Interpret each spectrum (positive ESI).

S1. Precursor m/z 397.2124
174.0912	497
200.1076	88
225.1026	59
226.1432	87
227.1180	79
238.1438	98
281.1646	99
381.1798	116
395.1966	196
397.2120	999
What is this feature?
Ion C23H29N2O4+, likely [M+H]+ of C23H28N2O4; structure open. RT 1829 s.
Peak assignments: 174.0912 C11H12NO+; 200.1076 C13H14NO+ (loss of C10H15NO3); 225.1026 C14H13N2O+ (loss of C9H16O3); 226.1432 C12H20NO3+ (loss of C11H9NO); 227.1180 C14H15N2O+ (loss of C9H14O3); 238.1438 C13H20NO3+ (loss of C10H9NO); 281.1646 C18H21N2O+ (loss of C5H8O3); 381.1798 C22H25N2O4+ (loss of CH4); 397.2120 precursor
Candidates for C23H28N2O4 [M+H]+, with the chance of each: Paynantheine, C=CC1CN2CCc3c([nH]c4cccc(OC)c34)C2CC1C(=COC)C(=O)OC (0.45); other (0.55)

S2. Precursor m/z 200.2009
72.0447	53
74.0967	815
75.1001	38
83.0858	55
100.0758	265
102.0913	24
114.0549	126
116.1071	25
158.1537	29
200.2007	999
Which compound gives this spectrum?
Ion C12H26NO+, likely [M+H]+ of C12H25NO; structure open. RT 1813 s.
Peak assignments: 72.0447 C3H6NO+ (loss of C9H20); 74.0967 C4H12N+ (loss of C8H14O); 83.0858 C6H11+ (loss of C6H15NO); 100.0758 C5H10NO+ (loss of C7H16); 200.2007 precursor

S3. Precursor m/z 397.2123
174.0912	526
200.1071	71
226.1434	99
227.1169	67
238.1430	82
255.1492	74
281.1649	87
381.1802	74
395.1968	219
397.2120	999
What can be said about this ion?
Ion C23H29N2O4+, likely [M+H]+ of C23H28N2O4; structure open. RT 1840 s.
Peak assignments: 174.0912 C11H12NO+; 200.1071 C13H14NO+ (loss of C10H15NO3); 226.1434 C12H20NO3+ (loss of C11H9NO); 227.1169 C14H15N2O+ (loss of C9H14O3); 238.1430 C13H20NO3+ (loss of C10H9NO); 255.1492 C16H19N2O+ (loss of C7H10O3); 281.1649 C18H21N2O+ (loss of C5H8O3); 381.1802 C22H25N2O4+ (loss of CH4); 397.2120 precursor
Candidates for C23H28N2O4 [M+H]+, with the chance of each: Paynantheine, C=CC1CN2CCc3c([nH]c4cccc(OC)c34)C2CC1C(=COC)C(=O)OC (0.46); other (0.54)

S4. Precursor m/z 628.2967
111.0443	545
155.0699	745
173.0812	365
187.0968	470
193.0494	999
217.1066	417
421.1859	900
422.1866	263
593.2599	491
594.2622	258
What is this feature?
Ion C30H46NO13+, likely [M+NH4]+ of C30H42O13; structure open. Class: Carboxylic acids and derivatives. RT 1840 s.
Peak assignments: 111.0443 C6H7O2+; 155.0699 C8H11O3+; 173.0812 C8H13O4+; 187.0968 C9H15O4+; 193.0494 C10H9O4+; 217.1066 C10H17O5+; 421.1859 C22H29O8+; 593.2599 C30H41O12+ (loss of H2O + NH3)

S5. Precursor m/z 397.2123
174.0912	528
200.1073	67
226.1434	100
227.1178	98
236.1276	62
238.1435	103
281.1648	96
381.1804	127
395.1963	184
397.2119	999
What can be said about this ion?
Ion C23H29N2O4+, likely [M+H]+ of C23H28N2O4; structure open. RT 1812 s.
Peak assignments: 174.0912 C11H12NO+; 200.1073 C13H14NO+ (loss of C10H15NO3); 226.1434 C12H20NO3+ (loss of C11H9NO); 227.1178 C14H15N2O+ (loss of C9H14O3); 236.1276 C13H18NO3+ (loss of C10H11NO); 238.1435 C13H20NO3+ (loss of C10H9NO); 281.1648 C18H21N2O+ (loss of C5H8O3); 381.1804 C22H25N2O4+ (loss of CH4); 397.2119 precursor
Candidates for C23H28N2O4 [M+H]+, with the chance of each: Paynantheine, C=CC1CN2CCc3c([nH]c4cccc(OC)c34)C2CC1C(=COC)C(=O)OC (0.46); other (0.54)

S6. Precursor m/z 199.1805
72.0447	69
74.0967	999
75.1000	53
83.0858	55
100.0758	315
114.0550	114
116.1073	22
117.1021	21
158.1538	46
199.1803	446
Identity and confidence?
Ion C11H23N2O+, likely [M+H]+ of C11H22N2O; structure open. RT 1815 s.
Peak assignments: 72.0447 C3H6NO+ (loss of C8H17N); 74.0967 C4H12N+ (loss of C7H11NO); 83.0858 C6H11+ (loss of C5H12N2O); 100.0758 C5H10NO+ (loss of C6H13N); 158.1538 C9H20NO+ (loss of C2H3N); 199.1803 precursor
Candidates for C11H22N2O [M+H]+, with the chance of each: 3-cyclohexyl-1,1-diethylurea, CCN(CC)C(=O)NC1CCCCC1 (0.20); other (0.80)

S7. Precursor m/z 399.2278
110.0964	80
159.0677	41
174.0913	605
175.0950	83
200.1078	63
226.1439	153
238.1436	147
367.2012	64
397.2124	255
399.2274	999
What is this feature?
Tentative: Mitragynine (C23H30N2O4, [M+H]+), CCC1CN2CCc3c([nH]c4cccc(OC)c34)C2CC1C(=COC)C(=O)OC, or a close isomer. RT 1818 s.
Peak assignments: 110.0964 C7H12N+; 174.0913 C11H12NO+; 200.1078 C13H14NO+ (loss of C10H17NO3); 226.1439 C12H20NO3+ (loss of C11H11NO); 238.1436 C13H20NO3+ (loss of C10H11NO); 367.2012 C22H27N2O3+ (loss of CH4O); 399.2274 precursor

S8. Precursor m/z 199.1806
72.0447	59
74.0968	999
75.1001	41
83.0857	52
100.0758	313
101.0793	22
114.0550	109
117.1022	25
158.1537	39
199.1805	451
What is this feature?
Ion C11H23N2O+, likely [M+H]+ of C11H22N2O; structure open. Class: Organic carbonic acids and derivatives. RT 1839 s.
Peak assignments: 72.0447 C3H6NO+ (loss of C8H17N); 74.0968 C4H12N+ (loss of C7H11NO); 83.0857 C6H11+ (loss of C5H12N2O); 100.0758 C5H10NO+ (loss of C6H13N); 199.1805 precursor
Candidates for C11H22N2O [M+H]+, with the chance of each: 3-cyclohexyl-1,1-diethylurea, CCN(CC)C(=O)NC1CCCCC1 (0.20); other (0.80)

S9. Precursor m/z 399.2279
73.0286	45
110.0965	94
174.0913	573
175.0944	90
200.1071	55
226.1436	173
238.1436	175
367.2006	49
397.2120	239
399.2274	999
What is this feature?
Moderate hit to Mitragynine, CCC1CN2CCc3c([nH]c4cccc(OC)c34)C2CC1C(=COC)C(=O)OC; C23H30N2O4 as [M+H]+. The formula is firmer than the structure. RT 1827 s.
Peak assignments: 110.0965 C7H12N+; 174.0913 C11H12NO+; 200.1071 C13H14NO+ (loss of C10H17NO3); 226.1436 C12H20NO3+ (loss of C11H11NO); 238.1436 C13H20NO3+ (loss of C10H11NO); 367.2006 C22H27N2O3+ (loss of CH4O); 399.2274 precursor

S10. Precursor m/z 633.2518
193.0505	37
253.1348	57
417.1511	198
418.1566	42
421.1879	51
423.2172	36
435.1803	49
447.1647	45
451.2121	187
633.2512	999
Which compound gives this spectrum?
Ion C30H42NaO13+, likely [M+Na]+ of C30H42O13; structure open. Another ion of the same compound would help confirm this. RT 1840 s.
Peak assignments: 193.0505 C10H9O4+; 417.1511 C20H26NaO8+; 421.1879 C22H29O8+; 423.2172 C26H31O5+; 435.1803 C24H28NaO6+ (loss of C6H14O7); 633.2512 precursor

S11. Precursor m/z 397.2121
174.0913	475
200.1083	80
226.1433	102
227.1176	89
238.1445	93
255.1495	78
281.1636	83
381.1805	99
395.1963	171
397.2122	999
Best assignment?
Ion C23H29N2O4+, likely [M+H]+ of C23H28N2O4; structure open. RT 1825 s.
Peak assignments: 174.0913 C11H12NO+; 200.1083 C13H14NO+ (loss of C10H15NO3); 226.1433 C12H20NO3+ (loss of C11H9NO); 227.1176 C14H15N2O+ (loss of C9H14O3); 238.1445 C13H20NO3+ (loss of C10H9NO); 255.1495 C16H19N2O+ (loss of C7H10O3); 281.1636 C18H21N2O+ (loss of C5H8O3); 381.1805 C22H25N2O4+ (loss of CH4); 397.2122 precursor
Candidates for C23H28N2O4 [M+H]+, with the chance of each: Paynantheine, C=CC1CN2CCc3c([nH]c4cccc(OC)c34)C2CC1C(=COC)C(=O)OC (0.46); other (0.54)

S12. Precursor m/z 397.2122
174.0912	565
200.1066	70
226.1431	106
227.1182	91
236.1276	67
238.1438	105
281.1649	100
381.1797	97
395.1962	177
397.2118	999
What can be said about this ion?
Ion C23H29N2O4+, likely [M+H]+ of C23H28N2O4; structure open. RT 1821 s.
Peak assignments: 174.0912 C11H12NO+; 200.1066 C13H14NO+ (loss of C10H15NO3); 226.1431 C12H20NO3+ (loss of C11H9NO); 227.1182 C14H15N2O+ (loss of C9H14O3); 236.1276 C13H18NO3+ (loss of C10H11NO); 238.1438 C13H20NO3+ (loss of C10H9NO); 281.1649 C18H21N2O+ (loss of C5H8O3); 381.1797 C22H25N2O4+ (loss of CH4); 397.2118 precursor
Candidates for C23H28N2O4 [M+H]+, with the chance of each: Paynantheine, C=CC1CN2CCc3c([nH]c4cccc(OC)c34)C2CC1C(=COC)C(=O)OC (0.46); other (0.54)

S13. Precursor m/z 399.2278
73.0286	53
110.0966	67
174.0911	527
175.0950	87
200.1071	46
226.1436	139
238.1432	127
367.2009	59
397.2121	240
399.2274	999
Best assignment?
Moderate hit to Mitragynine, CCC1CN2CCc3c([nH]c4cccc(OC)c34)C2CC1C(=COC)C(=O)OC; C23H30N2O4 as [M+H]+. The formula is firmer than the structure. RT 1835 s.
Peak assignments: 110.0966 C7H12N+; 174.0911 C11H12NO+; 200.1071 C13H14NO+ (loss of C10H17NO3); 226.1436 C12H20NO3+ (loss of C11H11NO); 238.1432 C13H20NO3+ (loss of C10H11NO); 367.2009 C22H27N2O3+ (loss of CH4O); 399.2274 precursor

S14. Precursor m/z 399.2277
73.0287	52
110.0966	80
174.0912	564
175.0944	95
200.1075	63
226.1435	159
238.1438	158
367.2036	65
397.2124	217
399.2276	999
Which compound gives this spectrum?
[M+H]+ of C23H30N2O4. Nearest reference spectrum Mitragynine, CCC1CN2CCc3c([nH]c4cccc(OC)c34)C2CC1C(=COC)C(=O)OC; the fit is partial, so an isomer is as likely. RT 1822 s.
Peak assignments: 110.0966 C7H12N+; 174.0912 C11H12NO+; 200.1075 C13H14NO+ (loss of C10H17NO3); 226.1435 C12H20NO3+ (loss of C11H11NO); 238.1438 C13H20NO3+ (loss of C10H11NO); 367.2036 C22H27N2O3+ (loss of CH4O); 399.2276 precursor

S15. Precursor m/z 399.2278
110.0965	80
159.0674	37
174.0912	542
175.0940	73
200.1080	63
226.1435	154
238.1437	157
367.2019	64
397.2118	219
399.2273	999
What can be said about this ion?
Level 3: C23H30N2O4 | [M+H]+ | Mitragynine or isomer | CCC1CN2CCc3c([nH]c4cccc(OC)c34)C2CC1C(=COC)C(=O)OC. RT 1814 s.
Peak assignments: 110.0965 C7H12N+; 174.0912 C11H12NO+; 200.1080 C13H14NO+ (loss of C10H17NO3); 226.1435 C12H20NO3+ (loss of C11H11NO); 238.1437 C13H20NO3+ (loss of C10H11NO); 367.2019 C22H27N2O3+ (loss of CH4O); 399.2273 precursor

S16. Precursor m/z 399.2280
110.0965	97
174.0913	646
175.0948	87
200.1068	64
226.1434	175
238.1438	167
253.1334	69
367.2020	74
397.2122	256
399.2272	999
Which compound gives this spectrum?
[M+H]+ of C23H30N2O4. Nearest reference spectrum Mitragynine, CCC1CN2CCc3c([nH]c4cccc(OC)c34)C2CC1C(=COC)C(=O)OC; the fit is partial, so an isomer is as likely. RT 1843 s.
Peak assignments: 110.0965 C7H12N+; 174.0913 C11H12NO+; 200.1068 C13H14NO+ (loss of C10H17NO3); 226.1434 C12H20NO3+ (loss of C11H11NO); 238.1438 C13H20NO3+ (loss of C10H11NO); 367.2020 C22H27N2O3+ (loss of CH4O); 399.2272 precursor

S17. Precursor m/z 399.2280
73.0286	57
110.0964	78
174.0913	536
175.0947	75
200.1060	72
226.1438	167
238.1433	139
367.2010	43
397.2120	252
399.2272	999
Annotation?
Level 3: C23H30N2O4 | [M+H]+ | Mitragynine or isomer | CCC1CN2CCc3c([nH]c4cccc(OC)c34)C2CC1C(=COC)C(=O)OC. RT 1831 s.
Peak assignments: 110.0964 C7H12N+; 174.0913 C11H12NO+; 200.1060 C13H14NO+ (loss of C10H17NO3); 226.1438 C12H20NO3+ (loss of C11H11NO); 238.1433 C13H20NO3+ (loss of C10H11NO); 367.2010 C22H27N2O3+ (loss of CH4O); 399.2272 precursor

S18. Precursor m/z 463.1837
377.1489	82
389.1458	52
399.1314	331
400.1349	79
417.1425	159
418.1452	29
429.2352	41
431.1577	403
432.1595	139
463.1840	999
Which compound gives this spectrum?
Composition C24H28N2NaO6+; not identified further. Another ion of the same compound would help confirm this. RT 1822 s.
Peak assignments: 389.1458 C21H22N2NaO4+ (loss of C3H6O2); 417.1425 C22H22N2NaO5+ (loss of C2H6O); 431.1577 C23H24N2NaO5+ (loss of CH4O); 463.1840 precursor

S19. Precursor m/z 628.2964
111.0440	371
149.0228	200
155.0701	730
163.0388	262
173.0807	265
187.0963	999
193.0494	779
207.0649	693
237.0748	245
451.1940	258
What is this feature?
Ion C30H46NO13+, likely [M+NH4]+ of C30H42O13; structure open. Class: Carboxylic acids and derivatives. RT 1835 s.
Peak assignments: 111.0440 C6H7O2+; 149.0228 C8H5O3+; 155.0701 C8H11O3+; 163.0388 C9H7O3+; 173.0807 C8H13O4+; 187.0963 C9H15O4+; 193.0494 C10H9O4+; 207.0649 C11H11O4+; 237.0748 C12H13O5+; 451.1940 C23H31O9+ (loss of C7H15NO4)

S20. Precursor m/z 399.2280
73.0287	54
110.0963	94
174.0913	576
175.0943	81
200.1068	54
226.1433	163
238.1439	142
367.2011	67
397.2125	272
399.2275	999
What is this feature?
Tentative: Mitragynine (C23H30N2O4, [M+H]+), CCC1CN2CCc3c([nH]c4cccc(OC)c34)C2CC1C(=COC)C(=O)OC, or a close isomer. RT 1839 s.
Peak assignments: 110.0963 C7H12N+; 174.0913 C11H12NO+; 200.1068 C13H14NO+ (loss of C10H17NO3); 226.1433 C12H20NO3+ (loss of C11H11NO); 238.1439 C13H20NO3+ (loss of C10H11NO); 367.2011 C22H27N2O3+ (loss of CH4O); 399.2275 precursor

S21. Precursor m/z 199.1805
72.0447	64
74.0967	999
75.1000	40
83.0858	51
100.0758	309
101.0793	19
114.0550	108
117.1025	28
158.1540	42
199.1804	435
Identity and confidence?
Ion C11H23N2O+, likely [M+H]+ of C11H22N2O; structure open. Class: Organic carbonic acids and derivatives. RT 1836 s.
Peak assignments: 72.0447 C3H6NO+ (loss of C8H17N); 74.0967 C4H12N+ (loss of C7H11NO); 83.0858 C6H11+ (loss of C5H12N2O); 100.0758 C5H10NO+ (loss of C6H13N); 158.1540 C9H20NO+ (loss of C2H3N); 199.1804 precursor
Candidates for C11H22N2O [M+H]+, with the chance of each: 3-cyclohexyl-1,1-diethylurea, CCN(CC)C(=O)NC1CCCCC1 (0.20); other (0.80)

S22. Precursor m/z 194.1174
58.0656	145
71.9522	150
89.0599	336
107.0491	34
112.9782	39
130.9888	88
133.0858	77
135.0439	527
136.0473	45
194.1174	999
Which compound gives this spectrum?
Composition C11H16NO2+; not identified further. RT 1822 s.
Peak assignments: 58.0656 C3H8N+ (loss of C8H8O2); 107.0491 C7H7O+ (loss of C4H9NO); 135.0439 C8H7O2+ (loss of C3H9N); 194.1174 precursor
Candidates for C11H16NO2 [M]+, with the chance of each: (4-carboxyphenyl)methyl-trimethylazanium, C[N+](C)(C)Cc1ccc(C(=O)O)cc1 (0.23); other (0.77)

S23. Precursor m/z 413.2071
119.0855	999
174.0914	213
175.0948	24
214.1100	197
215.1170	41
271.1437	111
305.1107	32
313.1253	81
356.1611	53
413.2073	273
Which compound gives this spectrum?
Composition C23H29N2O5+; not identified further. Another ion of the same compound would help confirm this. RT 1836 s.
Peak assignments: 119.0855 C9H11+; 174.0914 C11H12NO+; 214.1100 C13H14N2O+•; 215.1170 C13H15N2O+ (loss of C10H14O4); 271.1437 C16H19N2O2+ (loss of C7H10O3); 413.2073 precursor

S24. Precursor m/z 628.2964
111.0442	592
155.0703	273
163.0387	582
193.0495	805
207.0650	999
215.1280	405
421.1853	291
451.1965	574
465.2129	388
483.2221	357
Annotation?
Ion C30H46NO13+, likely [M+NH4]+ of C30H42O13; structure open. Class: Carboxylic acids and derivatives. RT 1826 s.
Peak assignments: 111.0442 C6H7O2+; 155.0703 C8H11O3+; 163.0387 C9H7O3+; 193.0495 C10H9O4+; 207.0650 C11H11O4+; 215.1280 C11H19O4+; 421.1853 C22H29O8+; 451.1965 C23H31O9+ (loss of C7H15NO4); 465.2129 C24H33O9+ (loss of C6H13NO4); 483.2221 C24H35O10+ (loss of C6H11NO3)

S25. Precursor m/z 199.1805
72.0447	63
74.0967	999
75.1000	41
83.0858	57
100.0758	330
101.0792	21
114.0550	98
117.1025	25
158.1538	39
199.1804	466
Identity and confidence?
Ion C11H23N2O+, likely [M+H]+ of C11H22N2O; structure open. RT 1819 s.
Peak assignments: 72.0447 C3H6NO+ (loss of C8H17N); 74.0967 C4H12N+ (loss of C7H11NO); 83.0858 C6H11+ (loss of C5H12N2O); 100.0758 C5H10NO+ (loss of C6H13N); 199.1804 precursor
Candidates for C11H22N2O [M+H]+, with the chance of each: 3-cyclohexyl-1,1-diethylurea, CCN(CC)C(=O)NC1CCCCC1 (0.20); other (0.80)

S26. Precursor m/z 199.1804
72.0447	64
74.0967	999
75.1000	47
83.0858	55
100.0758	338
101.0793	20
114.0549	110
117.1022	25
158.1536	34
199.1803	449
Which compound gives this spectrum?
Ion C11H23N2O+, likely [M+H]+ of C11H22N2O; structure open. Class: Organic carbonic acids and derivatives. RT 1823 s.
Peak assignments: 72.0447 C3H6NO+ (loss of C8H17N); 74.0967 C4H12N+ (loss of C7H11NO); 83.0858 C6H11+ (loss of C5H12N2O); 100.0758 C5H10NO+ (loss of C6H13N); 199.1803 precursor
Candidates for C11H22N2O [M+H]+, with the chance of each: 3-cyclohexyl-1,1-diethylurea, CCN(CC)C(=O)NC1CCCCC1 (0.20); other (0.80)

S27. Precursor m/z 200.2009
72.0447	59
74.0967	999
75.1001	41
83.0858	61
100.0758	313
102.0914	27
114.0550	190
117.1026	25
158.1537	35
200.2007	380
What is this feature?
Ion C12H26NO+, likely [M+H]+ of C12H25NO; structure open. RT 1825 s.
Peak assignments: 72.0447 C3H6NO+ (loss of C9H20); 74.0967 C4H12N+ (loss of C8H14O); 83.0858 C6H11+ (loss of C6H15NO); 100.0758 C5H10NO+ (loss of C7H16); 200.2007 precursor

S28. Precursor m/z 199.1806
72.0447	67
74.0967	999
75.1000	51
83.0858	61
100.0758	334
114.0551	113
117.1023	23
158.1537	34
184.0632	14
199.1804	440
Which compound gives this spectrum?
Ion C11H23N2O+, likely [M+H]+ of C11H22N2O; structure open. Class: Organic carbonic acids and derivatives. RT 1843 s.
Peak assignments: 72.0447 C3H6NO+ (loss of C8H17N); 74.0967 C4H12N+ (loss of C7H11NO); 83.0858 C6H11+ (loss of C5H12N2O); 100.0758 C5H10NO+ (loss of C6H13N); 199.1804 precursor
Candidates for C11H22N2O [M+H]+, with the chance of each: 3-cyclohexyl-1,1-diethylurea, CCN(CC)C(=O)NC1CCCCC1 (0.20); other (0.80)

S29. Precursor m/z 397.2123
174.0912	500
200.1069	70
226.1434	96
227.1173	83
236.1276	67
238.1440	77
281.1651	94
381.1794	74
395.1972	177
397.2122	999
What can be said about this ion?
Ion C23H29N2O4+, likely [M+H]+ of C23H28N2O4; structure open. RT 1837 s.
Peak assignments: 174.0912 C11H12NO+; 200.1069 C13H14NO+ (loss of C10H15NO3); 226.1434 C12H20NO3+ (loss of C11H9NO); 227.1173 C14H15N2O+ (loss of C9H14O3); 236.1276 C13H18NO3+ (loss of C10H11NO); 238.1440 C13H20NO3+ (loss of C10H9NO); 281.1651 C18H21N2O+ (loss of C5H8O3); 381.1794 C22H25N2O4+ (loss of CH4); 397.2122 precursor
Candidates for C23H28N2O4 [M+H]+, with the chance of each: Paynantheine, C=CC1CN2CCc3c([nH]c4cccc(OC)c34)C2CC1C(=COC)C(=O)OC (0.46); other (0.54)

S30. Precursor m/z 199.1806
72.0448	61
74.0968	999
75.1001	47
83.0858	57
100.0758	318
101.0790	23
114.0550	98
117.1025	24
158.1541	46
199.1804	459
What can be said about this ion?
Ion C11H23N2O+, likely [M+H]+ of C11H22N2O; structure open. Class: Organic carbonic acids and derivatives. RT 1827 s.
Peak assignments: 72.0448 C3H6NO+ (loss of C8H17N); 74.0968 C4H12N+ (loss of C7H11NO); 83.0858 C6H11+ (loss of C5H12N2O); 100.0758 C5H10NO+ (loss of C6H13N); 158.1541 C9H20NO+ (loss of C2H3N); 199.1804 precursor
Candidates for C11H22N2O [M+H]+, with the chance of each: 3-cyclohexyl-1,1-diethylurea, CCN(CC)C(=O)NC1CCCCC1 (0.20); other (0.80)

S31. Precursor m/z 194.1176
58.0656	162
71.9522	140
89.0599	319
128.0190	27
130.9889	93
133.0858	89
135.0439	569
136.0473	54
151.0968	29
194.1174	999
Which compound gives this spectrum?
Composition C11H16NO2+; not identified further. RT 1816 s.
Peak assignments: 58.0656 C3H8N+ (loss of C8H8O2); 135.0439 C8H7O2+ (loss of C3H9N); 194.1174 precursor
Candidates for C11H16NO2 [M]+, with the chance of each: (4-carboxyphenyl)methyl-trimethylazanium, C[N+](C)(C)Cc1ccc(C(=O)O)cc1 (0.23); other (0.77)

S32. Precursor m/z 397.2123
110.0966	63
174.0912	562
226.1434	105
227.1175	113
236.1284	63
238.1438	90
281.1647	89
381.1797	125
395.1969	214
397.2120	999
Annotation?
Ion C23H29N2O4+, likely [M+H]+ of C23H28N2O4; structure open. RT 1816 s.
Peak assignments: 110.0966 C7H12N+; 174.0912 C11H12NO+; 226.1434 C12H20NO3+ (loss of C11H9NO); 227.1175 C14H15N2O+ (loss of C9H14O3); 236.1284 C13H18NO3+ (loss of C10H11NO); 238.1438 C13H20NO3+ (loss of C10H9NO); 281.1647 C18H21N2O+ (loss of C5H8O3); 381.1797 C22H25N2O4+ (loss of CH4); 397.2120 precursor
Candidates for C23H28N2O4 [M+H]+, with the chance of each: Paynantheine, C=CC1CN2CCc3c([nH]c4cccc(OC)c34)C2CC1C(=COC)C(=O)OC (0.46); other (0.54)

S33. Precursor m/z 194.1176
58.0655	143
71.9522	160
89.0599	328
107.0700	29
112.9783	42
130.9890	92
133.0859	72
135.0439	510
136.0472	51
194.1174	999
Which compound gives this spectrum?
Composition C11H16NO2+; not identified further. RT 1826 s.
Peak assignments: 58.0655 C3H8N+ (loss of C8H8O2); 135.0439 C8H7O2+ (loss of C3H9N); 194.1174 precursor
Candidates for C11H16NO2 [M]+, with the chance of each: (4-carboxyphenyl)methyl-trimethylazanium, C[N+](C)(C)Cc1ccc(C(=O)O)cc1 (0.23); other (0.77)

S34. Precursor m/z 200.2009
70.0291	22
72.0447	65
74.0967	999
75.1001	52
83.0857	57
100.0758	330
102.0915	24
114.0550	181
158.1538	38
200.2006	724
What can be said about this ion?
Ion C12H26NO+, likely [M+H]+ of C12H25NO; structure open. RT 1817 s.
Peak assignments: 72.0447 C3H6NO+ (loss of C9H20); 74.0967 C4H12N+ (loss of C8H14O); 83.0857 C6H11+ (loss of C6H15NO); 100.0758 C5H10NO+ (loss of C7H16); 200.2006 precursor

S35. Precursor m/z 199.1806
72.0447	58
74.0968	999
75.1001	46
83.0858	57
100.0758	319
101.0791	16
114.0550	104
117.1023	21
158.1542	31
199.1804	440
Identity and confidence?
Ion C11H23N2O+, likely [M+H]+ of C11H22N2O; structure open. Class: Organic carbonic acids and derivatives. RT 1832 s.
Peak assignments: 72.0447 C3H6NO+ (loss of C8H17N); 74.0968 C4H12N+ (loss of C7H11NO); 83.0858 C6H11+ (loss of C5H12N2O); 100.0758 C5H10NO+ (loss of C6H13N); 199.1804 precursor
Candidates for C11H22N2O [M+H]+, with the chance of each: 3-cyclohexyl-1,1-diethylurea, CCN(CC)C(=O)NC1CCCCC1 (0.20); other (0.80)

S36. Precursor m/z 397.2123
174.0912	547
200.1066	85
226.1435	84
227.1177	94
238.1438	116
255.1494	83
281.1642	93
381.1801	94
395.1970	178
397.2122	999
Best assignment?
Ion C23H29N2O4+, likely [M+H]+ of C23H28N2O4; structure open. RT 1844 s.
Peak assignments: 174.0912 C11H12NO+; 200.1066 C13H14NO+ (loss of C10H15NO3); 226.1435 C12H20NO3+ (loss of C11H9NO); 227.1177 C14H15N2O+ (loss of C9H14O3); 238.1438 C13H20NO3+ (loss of C10H9NO); 255.1494 C16H19N2O+ (loss of C7H10O3); 281.1642 C18H21N2O+ (loss of C5H8O3); 381.1801 C22H25N2O4+ (loss of CH4); 397.2122 precursor
Candidates for C23H28N2O4 [M+H]+, with the chance of each: Paynantheine, C=CC1CN2CCc3c([nH]c4cccc(OC)c34)C2CC1C(=COC)C(=O)OC (0.45); other (0.55)

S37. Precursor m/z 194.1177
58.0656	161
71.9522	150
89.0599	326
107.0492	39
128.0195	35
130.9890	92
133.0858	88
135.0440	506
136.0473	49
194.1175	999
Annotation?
Composition C11H16NO2+; not identified further. RT 1841 s.
Peak assignments: 58.0656 C3H8N+ (loss of C8H8O2); 107.0492 C7H7O+ (loss of C4H9NO); 135.0440 C8H7O2+ (loss of C3H9N); 194.1175 precursor
Candidates for C11H16NO2 [M]+, with the chance of each: (4-carboxyphenyl)methyl-trimethylazanium, C[N+](C)(C)Cc1ccc(C(=O)O)cc1 (0.23); other (0.77)

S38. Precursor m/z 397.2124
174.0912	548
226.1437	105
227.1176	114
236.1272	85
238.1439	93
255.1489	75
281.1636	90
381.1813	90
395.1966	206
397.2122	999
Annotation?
Ion C23H29N2O4+, likely [M+H]+ of C23H28N2O4; structure open. RT 1833 s.
Peak assignments: 174.0912 C11H12NO+; 226.1437 C12H20NO3+ (loss of C11H9NO); 227.1176 C14H15N2O+ (loss of C9H14O3); 236.1272 C13H18NO3+ (loss of C10H11NO); 238.1439 C13H20NO3+ (loss of C10H9NO); 255.1489 C16H19N2O+ (loss of C7H10O3); 281.1636 C18H21N2O+ (loss of C5H8O3); 381.1813 C22H25N2O4+ (loss of CH4); 397.2122 precursor
Candidates for C23H28N2O4 [M+H]+, with the chance of each: Paynantheine, C=CC1CN2CCc3c([nH]c4cccc(OC)c34)C2CC1C(=COC)C(=O)OC (0.46); other (0.54)

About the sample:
Organism or sample type: Mitragyna speciosa
Instrument: Q Exactive Plus
Strain: red vein
Method: positive mode, Q Exactive Plus
Material: leaf
Dataset: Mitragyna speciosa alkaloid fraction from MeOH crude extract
